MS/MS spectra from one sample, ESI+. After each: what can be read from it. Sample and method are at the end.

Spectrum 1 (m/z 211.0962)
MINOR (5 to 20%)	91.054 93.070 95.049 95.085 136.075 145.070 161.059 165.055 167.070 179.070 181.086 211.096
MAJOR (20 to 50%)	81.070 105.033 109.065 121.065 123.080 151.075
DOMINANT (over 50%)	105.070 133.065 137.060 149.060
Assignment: The ion is C11H15O4+. Confidence 1.00. Retention time: 6.6 min.
Assigned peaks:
- 81.070 C6H9+ loss of C5H6O4
- 91.054 C7H7+ loss of C4H8O4
- 93.070 C7H9+ loss of C4H6O4
- 95.049 C6H7O+ loss of C5H8O3
- 95.085 C7H11+ loss of C4H4O4
- 105.033 C7H5O+ loss of C4H10O3
- 105.070 C8H9+ loss of C3H6O4
- 109.065 C7H9O+ loss of C4H6O3
- 121.065 C8H9O+ loss of C3H6O3
- 123.080 C8H11O+ loss of C3H4O3
- 133.065 C9H9O+ loss of C2H6O3
- 137.060 C8H9O2+ loss of C3H6O2
- 149.060 C9H9O2+ loss of C2H6O2
- 151.075 C9H11O2+ loss of C2H4O2
- 161.059 C10H9O2+ loss of CH6O2
- 165.055 C9H9O3+ loss of C2H6O
- 167.070 C9H11O3+ loss of C2H4O
- 179.070 C10H11O3+ loss of CH4O
- 181.086 C10H13O3+ loss of CH2O
- 211.096 C11H15O4+ precursor

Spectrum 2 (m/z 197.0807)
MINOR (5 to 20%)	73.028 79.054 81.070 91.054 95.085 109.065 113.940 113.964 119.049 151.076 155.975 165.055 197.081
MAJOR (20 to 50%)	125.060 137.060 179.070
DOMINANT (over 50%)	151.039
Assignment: The ion is C10H13O4+. Confidence 1.00. Retention time: 6.8 min.
Assigned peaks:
- 73.028 C3H5O2+ loss of C7H8O2
- 79.054 C6H7+ loss of C4H6O4
- 81.070 C6H9+ loss of C4H4O4
- 91.054 C7H7+ loss of C3H6O4
- 95.085 C7H11+ loss of C3H2O4
- 109.065 C7H9O+ loss of C3H4O3
- 119.049 C8H7O+ loss of C2H6O3
- 125.060 C7H9O2+ loss of C3H4O2
- 137.060 C8H9O2+ loss of C2H4O2
- 151.039 C8H7O3+ loss of C2H6O
- 151.076 C9H11O2+ loss of CH2O2
- 165.055 C9H9O3+ loss of CH4O
- 179.070 C10H11O3+ loss of H2O
- 197.081 C10H13O4+ precursor

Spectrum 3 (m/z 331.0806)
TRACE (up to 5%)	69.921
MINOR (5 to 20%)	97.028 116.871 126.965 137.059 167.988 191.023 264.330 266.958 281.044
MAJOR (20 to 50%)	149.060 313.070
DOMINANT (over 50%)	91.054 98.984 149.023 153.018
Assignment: The ion is C17H15O7+. Confidence 1.00. Retention time: 6.7 min.
Assigned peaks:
- 91.054 C7H7+
- 97.028 C5H5O2+
- 137.059 C8H9O2+ loss of C9H6O5
- 149.023 C8H5O3+ loss of C9H10O4
- 149.060 C9H9O2+ loss of C8H6O5
- 153.018 C7H5O4+ loss of C10H10O3
- 281.044 C16H9O5+ loss of CH6O2
- 313.070 C17H13O6+ loss of H2O

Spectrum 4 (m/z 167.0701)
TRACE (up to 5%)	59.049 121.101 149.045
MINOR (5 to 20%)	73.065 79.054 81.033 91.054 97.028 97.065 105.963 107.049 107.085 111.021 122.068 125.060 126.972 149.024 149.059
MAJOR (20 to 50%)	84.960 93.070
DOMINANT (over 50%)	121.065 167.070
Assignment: C9H11O3+; most likely C9H10O3 as [M+H]+. No structure assigned. Confidence 0.94. Retention time: 6.8 min.
Assigned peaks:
- 59.049 C3H7O+ loss of C6H4O2
- 79.054 C6H7+ loss of C3H4O3
- 81.033 C5H5O+ loss of C4H6O2
- 91.054 C7H7+ loss of C2H4O3
- 93.070 C7H9+ loss of C2H2O3
- 97.028 C5H5O2+ loss of C4H6O
- 97.065 C6H9O+ loss of C3H2O2
- 107.049 C7H7O+ loss of C2H4O2
- 121.065 C8H9O+ loss of CH2O2
- 125.060 C7H9O2+ loss of C2H2O
- 149.059 C9H9O2+ loss of H2O
- 167.070 C9H11O3+ precursor

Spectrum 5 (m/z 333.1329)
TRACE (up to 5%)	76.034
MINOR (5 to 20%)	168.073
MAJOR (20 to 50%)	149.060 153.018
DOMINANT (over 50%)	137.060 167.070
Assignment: The ion is C18H21O6+. Confidence 1.00. Retention time: 6.5 min.
Assigned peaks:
- 137.060 C8H9O2+ loss of C10H12O4
- 149.060 C9H9O2+ loss of C9H12O4
- 153.018 C7H5O4+ loss of C11H16O2
- 167.070 C9H11O3+ loss of C9H10O3

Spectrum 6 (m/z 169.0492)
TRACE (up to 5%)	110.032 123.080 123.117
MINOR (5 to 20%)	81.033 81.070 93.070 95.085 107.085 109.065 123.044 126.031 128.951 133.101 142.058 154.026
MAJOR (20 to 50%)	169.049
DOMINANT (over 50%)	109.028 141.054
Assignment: C8H9O4+; most likely C8H8O4 as [M+H]+. No structure assigned. Confidence 0.98. Retention time: 6.6 min.
Possible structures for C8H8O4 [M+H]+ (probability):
- 0.16 2,6-Dimethoxyquinone, COC1=CC(=O)C=C(OC)C1=O
- 0.10 2,5-Dimethoxy-1,4-benzoquinone, COC1=CC(=O)C(OC)=CC1=O
- 0.04 4,5-dimethoxycyclohexa-3,5-diene-1,2-dione, COC1=CC(=O)C(=O)C=C1OC
- 0.04 3,5-dimethoxycyclohexa-3,5-diene-1,2-dione, COC1=CC(=O)C(=O)C(OC)=C1
- 0.66 not listed
Assigned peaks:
- 81.033 C5H5O+ loss of C3H4O3
- 81.070 C6H9+ loss of C2O4
- 109.028 C6H5O2+ loss of C2H4O2
- 123.044 C7H7O2+ loss of CH2O2
- 126.031 C6H6O3+•
- 141.054 C7H9O3+ loss of CO
- 169.049 C8H9O4+ precursor

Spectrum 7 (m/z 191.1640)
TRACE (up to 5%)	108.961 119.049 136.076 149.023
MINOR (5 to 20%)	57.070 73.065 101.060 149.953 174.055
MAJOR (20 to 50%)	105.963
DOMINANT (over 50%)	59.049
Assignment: C10H23O3+; most likely C10H22O3 as [M+H]+. No structure assigned. Likely class: Organooxygen compounds. Confidence 0.90. Retention time: 6.7 min.
Possible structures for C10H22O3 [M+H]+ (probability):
- 0.20 1-(1-butoxypropan-2-yloxy)propan-2-ol, CCCCOCC(C)OCC(C)O
- 0.04 2-(2-butoxypropoxy)propan-1-ol, CCCCOC(C)COC(C)CO
- 0.76 not listed
Assigned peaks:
- 57.070 C4H9+ loss of C6H14O3
- 59.049 C3H7O+ loss of C7H16O2
- 73.065 C4H9O+ loss of C6H14O2
- 101.060 C5H9O2+ loss of C5H14O

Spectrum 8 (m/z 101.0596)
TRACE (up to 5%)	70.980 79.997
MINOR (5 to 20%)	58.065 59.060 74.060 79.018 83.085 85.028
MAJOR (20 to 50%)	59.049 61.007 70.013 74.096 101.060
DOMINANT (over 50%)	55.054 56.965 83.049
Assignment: The ion is C5H9O2+. Possibly formed in the source. Confidence 1.00. Retention time: 6.7 min.
Assigned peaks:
- 55.054 C4H7+ loss of CH2O2
- 59.049 C3H7O+ loss of C2H2O
- 83.049 C5H7O+ loss of H2O
- 85.028 C4H5O2+ loss of CH4
- 101.060 C5H9O2+ precursor

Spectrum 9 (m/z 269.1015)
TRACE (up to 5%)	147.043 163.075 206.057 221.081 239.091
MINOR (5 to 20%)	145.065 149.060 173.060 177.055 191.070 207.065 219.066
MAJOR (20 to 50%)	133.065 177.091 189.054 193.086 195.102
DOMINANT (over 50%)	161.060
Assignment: C13H17O6+; most likely C13H16O6 as [M+H]+. No structure assigned. Confidence 0.91. Retention time: 6.8 min.
Assigned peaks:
- 133.065 C9H9O+ loss of C4H8O5
- 145.065 C10H9O+ loss of C3H8O5
- 147.043 C9H7O2+ loss of C4H10O4
- 149.060 C9H9O2+ loss of C4H8O4
- 161.060 C10H9O2+ loss of C3H8O4
- 163.075 C10H11O2+ loss of C3H6O4
- 173.060 C11H9O2+ loss of C2H8O4
- 177.055 C10H9O3+ loss of C3H8O3
- 177.091 C11H13O2+ loss of C2H4O4
- 189.054 C11H9O3+ loss of C2H8O3
- 191.070 C11H11O3+ loss of C2H6O3
- 193.086 C11H13O3+ loss of C2H4O3
- 195.102 C11H15O3+ loss of C2H2O3
- 207.065 C11H11O4+ loss of C2H6O2
- 219.066 C12H11O4+ loss of CH6O2
- 221.081 C12H13O4+ loss of CH4O2
- 239.091 C12H15O5+ loss of CH2O

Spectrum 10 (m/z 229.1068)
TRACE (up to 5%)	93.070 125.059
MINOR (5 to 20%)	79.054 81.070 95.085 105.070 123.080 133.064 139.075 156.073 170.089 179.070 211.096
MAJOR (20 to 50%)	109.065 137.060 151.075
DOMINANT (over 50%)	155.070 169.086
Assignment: C11H17O5+; most likely C11H16O5 as [M+H]+. No structure assigned. Confidence 0.98. Retention time: 6.6 min.
Assigned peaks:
- 79.054 C6H7+ loss of C5H10O5
- 81.070 C6H9+ loss of C5H8O5
- 93.070 C7H9+ loss of C4H8O5
- 95.085 C7H11+ loss of C4H6O5
- 105.070 C8H9+ loss of C3H8O5
- 109.065 C7H9O+ loss of C4H8O4
- 123.080 C8H11O+ loss of C3H6O4
- 125.059 C7H9O2+ loss of C4H8O3
- 133.064 C9H9O+ loss of C2H8O4
- 137.060 C8H9O2+ loss of C3H8O3
- 139.075 C8H11O2+ loss of C3H6O3
- 151.075 C9H11O2+ loss of C2H6O3
- 155.070 C8H11O3+ loss of C3H6O2
- 169.086 C9H13O3+ loss of C2H4O2
- 179.070 C10H11O3+ loss of CH6O2
- 211.096 C11H15O4+ loss of H2O

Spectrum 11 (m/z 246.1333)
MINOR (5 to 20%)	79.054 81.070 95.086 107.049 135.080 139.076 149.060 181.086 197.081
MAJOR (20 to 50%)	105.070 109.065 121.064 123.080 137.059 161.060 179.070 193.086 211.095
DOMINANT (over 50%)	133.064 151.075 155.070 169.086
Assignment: C11H20NO5+; most likely C11H16O5 as [M+NH4]+. No structure assigned. Confidence 0.99. Retention time: 6.7 min.
Assigned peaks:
- 79.054 C6H7+ loss of C5H13NO5
- 81.070 C6H9+ loss of C5H11NO5
- 95.086 C7H11+ loss of C4H9NO5
- 105.070 C8H9+ loss of C3H11NO5
- 107.049 C7H7O+ loss of C4H13NO4
- 109.065 C7H9O+ loss of C4H11NO4
- 121.064 C8H9O+ loss of C3H11NO4
- 123.080 C8H11O+ loss of C3H9NO4
- 133.064 C9H9O+ loss of C2H11NO4
- 135.080 C9H11O+ loss of C2H9NO4
- 137.059 C8H9O2+ loss of C3H11NO3
- 139.076 C8H11O2+ loss of C3H9NO3
- 149.060 C9H9O2+ loss of C2H11NO3
- 151.075 C9H11O2+ loss of C2H9NO3
- 155.070 C8H11O3+ loss of C3H9NO2
- 161.060 C10H9O2+ loss of CH11NO3
- 169.086 C9H13O3+ loss of C2H7NO2
- 179.070 C10H11O3+ loss of CH9NO2
- 181.086 C10H13O3+ loss of CH7NO2
- 193.086 C11H13O3+ loss of 2 H2O + NH3
- 197.081 C10H13O4+ loss of CH7NO
- 211.095 C11H15O4+ loss of H2O + NH3

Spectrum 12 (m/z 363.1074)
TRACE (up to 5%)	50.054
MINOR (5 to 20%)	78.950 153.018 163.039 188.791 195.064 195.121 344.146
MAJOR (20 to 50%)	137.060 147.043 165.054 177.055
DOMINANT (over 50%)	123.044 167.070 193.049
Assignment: The ion is C18H19O8+. Confidence 1.00. Retention time: 6.8 min.
Assigned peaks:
- 123.044 C7H7O2+
- 137.060 C8H9O2+
- 147.043 C9H7O2+
- 153.018 C7H5O4+
- 163.039 C9H7O3+
- 165.054 C9H9O3+ loss of C9H10O5
- 167.070 C9H11O3+ loss of C9H8O5
- 177.055 C10H9O3+ loss of C8H10O5
- 193.049 C10H9O4+ loss of C8H10O4
- 195.064 C10H11O4+ loss of C8H8O4

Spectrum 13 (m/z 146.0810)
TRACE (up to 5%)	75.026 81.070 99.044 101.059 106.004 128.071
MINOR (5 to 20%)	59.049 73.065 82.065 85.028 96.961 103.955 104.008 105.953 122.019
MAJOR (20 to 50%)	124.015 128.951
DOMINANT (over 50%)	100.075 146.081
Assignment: C6H12NO3+; most likely C6H11NO3 as [M+H]+. No structure assigned. Likely class: Carboxylic acids and derivatives. Confidence 0.93. Retention time: 6.6 min.
Possible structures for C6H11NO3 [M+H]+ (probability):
- 0.04 CN1CC(O)CC1C(=O)O
- 0.04 O=C(O)C1CCC(O)CN1
- 0.03 O=C(O)C1CC(O)CCN1
- 0.89 not listed
Assigned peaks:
- 59.049 C3H7O+ loss of C3H5NO2
- 73.065 C4H9O+ loss of C2H3NO2
- 82.065 C5H8N+ loss of CH2O2 + H2O
- 85.028 C4H5O2+ loss of C2H7NO
- 99.044 C5H7O2+ loss of CH5NO
- 100.075 C5H10NO+ loss of CH2O2
- 101.059 C5H9O2+ loss of CH3NO
- 128.071 C6H10NO2+ loss of H2O
- 146.081 C6H12NO3+ precursor

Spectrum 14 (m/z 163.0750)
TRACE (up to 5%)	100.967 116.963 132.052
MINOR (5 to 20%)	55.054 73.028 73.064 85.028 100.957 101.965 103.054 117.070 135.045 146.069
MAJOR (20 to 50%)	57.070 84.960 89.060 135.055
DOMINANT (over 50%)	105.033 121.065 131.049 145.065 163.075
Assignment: The ion is C10H11O2+. Possibly formed in the source. Confidence 1.00. Retention time: 6.5 min.
Assigned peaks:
- 55.054 C4H7+ loss of C6H4O2
- 73.028 C3H5O2+ loss of C7H6
- 85.028 C4H5O2+ loss of C6H6
- 103.054 C8H7+ loss of C2H4O2
- 105.033 C7H5O+ loss of C3H6O
- 117.070 C9H9+ loss of CH2O2
- 121.065 C8H9O+ loss of C2H2O
- 131.049 C9H7O+ loss of CH4O
- 145.065 C10H9O+ loss of H2O
- 163.075 C10H11O2+ precursor

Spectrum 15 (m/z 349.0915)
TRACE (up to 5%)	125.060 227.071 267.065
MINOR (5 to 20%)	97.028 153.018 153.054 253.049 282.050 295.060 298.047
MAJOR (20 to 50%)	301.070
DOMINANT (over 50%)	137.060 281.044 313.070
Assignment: C17H17O8+; most likely C17H16O8 as [M+H]+. No structure assigned. Confidence 0.99. Retention time: 6.8 min.
Assigned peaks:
- 97.028 C5H5O2+
- 125.060 C7H9O2+
- 137.060 C8H9O2+
- 153.018 C7H5O4+ loss of C10H12O4
- 153.054 C8H9O3+ loss of C9H8O5
- 227.071 C14H11O3+ loss of C3H6O5
- 253.049 C15H9O4+ loss of C2H8O4
- 267.065 C16H11O4+ loss of CH6O4
- 281.044 C16H9O5+ loss of CH8O3
- 295.060 C17H11O5+ loss of 3 H2O
- 301.070 C16H13O6+ loss of CH4O2
- 313.070 C17H13O6+ loss of 2 H2O

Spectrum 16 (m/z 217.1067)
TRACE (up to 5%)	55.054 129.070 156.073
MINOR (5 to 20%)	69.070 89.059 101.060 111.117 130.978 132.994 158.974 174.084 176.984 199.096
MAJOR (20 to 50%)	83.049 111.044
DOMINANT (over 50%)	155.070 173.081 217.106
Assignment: The ion is C10H17O5+. Confidence 0.99. Retention time: 6.5 min.
Assigned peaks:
- 55.054 C4H7+ loss of C6H10O5
- 69.070 C5H9+ loss of C5H8O5
- 83.049 C5H7O+ loss of C5H10O4
- 89.059 C4H9O2+ loss of C6H8O3
- 101.060 C5H9O2+ loss of C5H8O3
- 111.044 C6H7O2+ loss of C4H10O3
- 111.117 C8H15+ loss of C2H2O5
- 155.070 C8H11O3+ loss of C2H6O2
- 173.081 C8H13O4+ loss of C2H4O
- 199.096 C10H15O4+ loss of H2O
- 217.106 C10H17O5+ precursor

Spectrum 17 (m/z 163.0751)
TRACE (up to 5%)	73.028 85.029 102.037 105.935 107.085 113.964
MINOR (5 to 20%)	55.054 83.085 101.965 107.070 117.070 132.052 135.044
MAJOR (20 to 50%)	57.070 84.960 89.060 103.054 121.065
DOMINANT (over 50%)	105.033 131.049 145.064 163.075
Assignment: The ion is C10H11O2+. Confidence 1.00. Retention time: 6.9 min.
Assigned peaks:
- 55.054 C4H7+ loss of C6H4O2
- 73.028 C3H5O2+ loss of C7H6
- 85.029 C4H5O2+ loss of C6H6
- 103.054 C8H7+ loss of C2H4O2
- 105.033 C7H5O+ loss of C3H6O
- 107.085 C8H11+ loss of C2O2
- 117.070 C9H9+ loss of CH2O2
- 121.065 C8H9O+ loss of C2H2O
- 131.049 C9H7O+ loss of CH4O
- 135.044 C8H7O2+ loss of C2H4
- 145.064 C10H9O+ loss of H2O
- 163.075 C10H11O2+ precursor

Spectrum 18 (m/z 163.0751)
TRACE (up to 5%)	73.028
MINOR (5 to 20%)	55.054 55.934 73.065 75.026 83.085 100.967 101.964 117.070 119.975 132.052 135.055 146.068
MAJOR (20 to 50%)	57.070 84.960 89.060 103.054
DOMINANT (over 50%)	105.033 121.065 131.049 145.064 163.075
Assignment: The ion is C10H11O2+. Possibly formed in the source. Confidence 1.00. Retention time: 6.7 min.
Assigned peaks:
- 55.054 C4H7+ loss of C6H4O2
- 73.028 C3H5O2+ loss of C7H6
- 103.054 C8H7+ loss of C2H4O2
- 105.033 C7H5O+ loss of C3H6O
- 117.070 C9H9+ loss of CH2O2
- 121.065 C8H9O+ loss of C2H2O
- 131.049 C9H7O+ loss of CH4O
- 145.064 C10H9O+ loss of H2O
- 163.075 C10H11O2+ precursor

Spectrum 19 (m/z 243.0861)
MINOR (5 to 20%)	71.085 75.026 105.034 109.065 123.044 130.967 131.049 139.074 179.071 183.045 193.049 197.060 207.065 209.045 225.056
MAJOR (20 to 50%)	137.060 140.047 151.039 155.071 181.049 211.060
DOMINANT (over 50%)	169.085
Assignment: C11H15O6+; most likely C11H14O6 as [M+H]+. No structure assigned. Confidence 0.97. Retention time: 6.6 min.
Assigned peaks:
- 71.085 C5H11+ loss of C6H4O6
- 105.034 C7H5O+ loss of C4H10O5
- 109.065 C7H9O+ loss of C4H6O5
- 123.044 C7H7O2+ loss of C4H8O4
- 131.049 C9H7O+ loss of C2H8O5
- 137.060 C8H9O2+ loss of C3H6O4
- 140.047 C7H8O3+•
- 151.039 C8H7O3+ loss of C3H8O3
- 155.071 C8H11O3+ loss of C3H4O3
- 169.085 C9H13O3+ loss of C2H2O3
- 179.071 C10H11O3+ loss of CH2O2 + H2O
- 181.049 C9H9O4+ loss of C2H6O2
- 193.049 C10H9O4+ loss of CH6O2
- 207.065 C11H11O4+ loss of 2 H2O
- 209.045 C10H9O5+ loss of CH6O
- 211.060 C10H11O5+ loss of CH4O

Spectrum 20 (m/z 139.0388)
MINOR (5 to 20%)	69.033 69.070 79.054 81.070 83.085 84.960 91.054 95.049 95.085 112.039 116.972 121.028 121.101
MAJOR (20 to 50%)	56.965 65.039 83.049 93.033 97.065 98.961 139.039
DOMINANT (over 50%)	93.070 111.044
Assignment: The ion is C7H7O3+. Possibly formed in the source. Confidence 1.00. Retention time: 6.9 min.
Assigned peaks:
- 65.039 C5H5+ loss of C2H2O3
- 69.033 C4H5O+ loss of C3H2O2
- 83.049 C5H7O+ loss of C2O2
- 93.033 C6H5O+ loss of CH2O2
- 95.049 C6H7O+ loss of CO2
- 111.044 C6H7O2+ loss of CO
- 121.028 C7H5O2+ loss of H2O
- 139.039 C7H7O3+ precursor

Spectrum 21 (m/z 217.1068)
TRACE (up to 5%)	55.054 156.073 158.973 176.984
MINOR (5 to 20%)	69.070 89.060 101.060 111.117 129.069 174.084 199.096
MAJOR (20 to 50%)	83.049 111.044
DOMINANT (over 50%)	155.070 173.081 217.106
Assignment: The ion is C10H17O5+. Confidence 0.99. Retention time: 6.7 min.
Assigned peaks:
- 55.054 C4H7+ loss of C6H10O5
- 69.070 C5H9+ loss of C5H8O5
- 83.049 C5H7O+ loss of C5H10O4
- 89.060 C4H9O2+ loss of C6H8O3
- 101.060 C5H9O2+ loss of C5H8O3
- 111.044 C6H7O2+ loss of C4H10O3
- 111.117 C8H15+ loss of C2H2O5
- 155.070 C8H11O3+ loss of C2H6O2
- 173.081 C8H13O4+ loss of C2H4O
- 199.096 C10H15O4+ loss of H2O
- 217.106 C10H17O5+ precursor

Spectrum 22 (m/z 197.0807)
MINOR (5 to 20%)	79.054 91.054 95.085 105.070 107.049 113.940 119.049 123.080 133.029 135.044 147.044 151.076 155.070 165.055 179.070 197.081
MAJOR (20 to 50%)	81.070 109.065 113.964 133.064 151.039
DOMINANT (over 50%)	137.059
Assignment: The ion is C10H13O4+. Confidence 1.00. Retention time: 6.5 min.
Assigned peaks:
- 79.054 C6H7+ loss of C4H6O4
- 81.070 C6H9+ loss of C4H4O4
- 91.054 C7H7+ loss of C3H6O4
- 95.085 C7H11+ loss of C3H2O4
- 105.070 C8H9+ loss of C2H4O4
- 107.049 C7H7O+ loss of C3H6O3
- 109.065 C7H9O+ loss of C3H4O3
- 119.049 C8H7O+ loss of C2H6O3
- 123.080 C8H11O+ loss of C2H2O3
- 133.029 C8H5O2+ loss of C2H8O2
- 133.064 C9H9O+ loss of CH2O2 + H2O
- 135.044 C8H7O2+ loss of C2H6O2
- 137.059 C8H9O2+ loss of C2H4O2
- 147.044 C9H7O2+ loss of CH6O2
- 151.039 C8H7O3+ loss of C2H6O
- 151.076 C9H11O2+ loss of CH2O2
- 155.070 C8H11O3+ loss of C2H2O
- 165.055 C9H9O3+ loss of CH4O
- 179.070 C10H11O3+ loss of H2O
- 197.081 C10H13O4+ precursor

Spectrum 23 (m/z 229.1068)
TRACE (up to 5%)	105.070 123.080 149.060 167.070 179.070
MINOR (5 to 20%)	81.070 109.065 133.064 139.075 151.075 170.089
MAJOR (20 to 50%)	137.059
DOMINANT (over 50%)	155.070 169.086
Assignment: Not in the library, but it fragments like 1-(2-hydroxy-4,6-dimethoxyphenyl)-2-methoxyethan-1-one (COCC(=O)c1c(O)cc(OC)cc1OC) offset by +2.0157 = +H2. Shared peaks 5, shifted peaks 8. That gives C11H16O5 ([M+H]+). Treat the relationship as a lead only. Retention time: 6.8 min.
Assigned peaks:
- 81.070 C6H9+ loss of C5H8O5
- 109.065 C7H9O+ loss of C4H8O4
- 123.080 C8H11O+ loss of C3H6O4
- 137.059 C8H9O2+ loss of C3H8O3
- 139.075 C8H11O2+ loss of C3H6O3
- 151.075 C9H11O2+ loss of C2H6O3
- 155.070 C8H11O3+ loss of C3H6O2
- 167.070 C9H11O3+ loss of C2H6O2
- 169.086 C9H13O3+ loss of C2H4O2

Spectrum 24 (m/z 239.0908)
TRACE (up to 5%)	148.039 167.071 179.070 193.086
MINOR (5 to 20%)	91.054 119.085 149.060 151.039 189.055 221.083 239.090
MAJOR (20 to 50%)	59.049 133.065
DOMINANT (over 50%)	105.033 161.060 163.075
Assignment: Level 4: C12H14O5 | [M+H]+. Retention time: 6.8 min.
Assigned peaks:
- 59.049 C3H7O+ loss of C9H8O4
- 91.054 C7H7+ loss of C5H8O5
- 105.033 C7H5O+ loss of C5H10O4
- 119.085 C9H11+ loss of C3H4O5
- 133.065 C9H9O+ loss of C3H6O4
- 149.060 C9H9O2+ loss of C3H6O3
- 151.039 C8H7O3+ loss of C4H8O2
- 161.060 C10H9O2+ loss of C2H6O3
- 163.075 C10H11O2+ loss of C2H4O3
- 167.071 C9H11O3+ loss of C3H4O2
- 179.070 C10H11O3+ loss of C2H4O2
- 189.055 C11H9O3+ loss of CH6O2
- 193.086 C11H13O3+ loss of CH2O2
- 239.090 C12H15O5+ precursor

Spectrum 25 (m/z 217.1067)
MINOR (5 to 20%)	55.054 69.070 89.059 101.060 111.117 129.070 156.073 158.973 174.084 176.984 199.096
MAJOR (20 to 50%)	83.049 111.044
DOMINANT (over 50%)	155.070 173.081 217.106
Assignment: The ion is C10H17O5+. Confidence 0.99. Retention time: 6.9 min.
Assigned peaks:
- 55.054 C4H7+ loss of C6H10O5
- 69.070 C5H9+ loss of C5H8O5
- 83.049 C5H7O+ loss of C5H10O4
- 89.059 C4H9O2+ loss of C6H8O3
- 101.060 C5H9O2+ loss of C5H8O3
- 111.044 C6H7O2+ loss of C4H10O3
- 111.117 C8H15+ loss of C2H2O5
- 155.070 C8H11O3+ loss of C2H6O2
- 173.081 C8H13O4+ loss of C2H4O
- 199.096 C10H15O4+ loss of H2O
- 217.106 C10H17O5+ precursor

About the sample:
Organisms in the study include: Bacteria, Fungi
Instrument: Q Exactive Plus
Extract: 50% methanol soak
Material: wood shavings extract
Method: reverse phase LC-MS/MS, Q Exactive Plus
Title: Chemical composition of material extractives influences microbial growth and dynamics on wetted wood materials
